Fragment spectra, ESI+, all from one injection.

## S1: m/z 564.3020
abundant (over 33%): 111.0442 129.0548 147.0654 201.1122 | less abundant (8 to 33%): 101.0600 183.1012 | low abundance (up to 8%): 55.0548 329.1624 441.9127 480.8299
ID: C26H46NO12+; most likely C26H42O12 as [M+NH4]+. No structure assigned. Estimated probability 0.97. RT = 5.0 min.
Peaks: 55.0548 C4H7+; 101.0600 C5H9O2+; 111.0442 C6H7O2+; 129.0548 C6H9O3+; 147.0654 C6H11O4+; 183.1012 C10H15O3+; 201.1122 C10H17O4+
Candidates for C26H42O12 [M+NH4]+, with the chance of each: 0.18 O=C(O)CCCCC(=O)OCCCCOC(=O)CCCCC(=O)OCCCCOC(=O)CCCCC(=O)O (in silico); 0.82 other

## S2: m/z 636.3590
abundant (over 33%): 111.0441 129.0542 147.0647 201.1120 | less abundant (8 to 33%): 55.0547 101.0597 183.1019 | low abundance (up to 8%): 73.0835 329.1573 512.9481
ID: C30H54NO13+; most likely C30H50O13 as [M+NH4]+. No structure assigned. Estimated probability 0.93. RT = 5.3 min.
Peaks: 55.0547 C4H7+; 101.0597 C5H9O2+; 111.0441 C6H7O2+; 129.0542 C6H9O3+; 147.0647 C6H11O4+; 183.1019 C10H15O3+; 201.1120 C10H17O4+
Candidates for C30H50O13 [M+NH4]+, with the chance of each: 0.19 O=C(O)CCCCC(=O)OCCCCOC(=O)CCCCC(=O)OCCCCOC(=O)CCCCC(=O)OCCCCO (in silico); 0.81 other

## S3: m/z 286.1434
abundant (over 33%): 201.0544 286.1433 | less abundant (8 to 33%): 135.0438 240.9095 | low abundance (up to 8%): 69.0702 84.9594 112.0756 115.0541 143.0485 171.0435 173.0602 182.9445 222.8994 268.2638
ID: Composition C17H20NO3+; not identified further. Class: Benzodioxoles. Estimated probability 1.00. RT = 5.3 min.
Peaks: 112.0756 C6H10NO+; 115.0541 C9H7+; 135.0438 C8H7O2+; 143.0485 C10H7O+; 171.0435 C11H7O2+; 173.0602 C11H9O2+; 201.0544 C12H9O3+; 286.1433 C17H20NO3+ precursor

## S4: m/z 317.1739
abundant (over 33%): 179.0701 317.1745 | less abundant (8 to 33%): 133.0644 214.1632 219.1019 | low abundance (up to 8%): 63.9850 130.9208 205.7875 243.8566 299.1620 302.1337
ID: Composition C19H25O4+; not identified further. Estimated probability 0.90. RT = 5.3 min.
Peaks: 133.0644 C9H9O+; 179.0701 C10H11O3+; 219.1019 C13H15O3+; 317.1745 C19H25O4+ precursor
Candidates for C19H24O4 [M+H]+, with the chance of each: 0.09 CCCc1cc2c(c(O)c1C(=O)O)C1C=CCCC1C(C)(C)O2; 0.05 C=CC1CCC(C)=CC1c1c(O)cc(CCC)c(C(=O)O)c1O; 0.05 COc1cc2c(c3c1CC(C)C(C)(CCC(C)=O)C3)COC2=O; 0.81 other

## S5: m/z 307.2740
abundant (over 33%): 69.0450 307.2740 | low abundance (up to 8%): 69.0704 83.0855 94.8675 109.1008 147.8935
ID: C19H35N2O+; most likely C19H34N2O as [M+H]+. No structure assigned. Estimated probability 0.91. RT = 5.9 min.
Peaks: 69.0450 C3H5N2+; 69.0704 C5H9+; 83.0855 C6H11+; 109.1008 C8H13+; 307.2740 C19H35N2O+ precursor

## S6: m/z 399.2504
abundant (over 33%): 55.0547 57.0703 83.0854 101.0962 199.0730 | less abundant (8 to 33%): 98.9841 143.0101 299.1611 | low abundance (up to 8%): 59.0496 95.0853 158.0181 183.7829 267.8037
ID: Composition C18H40O7P+; not identified further. Class: Organic phosphoric acids and derivatives. Estimated probability 1.00. RT = 6.5 min.
Peaks: 55.0547 C4H7+; 57.0703 C4H9+; 59.0496 C3H7O+; 83.0854 C6H11+; 95.0853 C7H11+; 98.9841 H4O4P+; 101.0962 C6H13O+; 143.0101 C2H8O5P+; 199.0730 C6H16O5P+; 299.1611 C12H28O6P+

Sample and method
Organism or sample type: Homo sapiens
Acquired on: Q Exactive
Sample metadata: extract: methanol-water (4:1); method: C18 positive mode Q Exactive; material: blood plasma; time: Visit1; sampling clock time: 17:20; clinical group: sleep deprivation
Data set: ONR Primary - Human-Plasma
MassIVE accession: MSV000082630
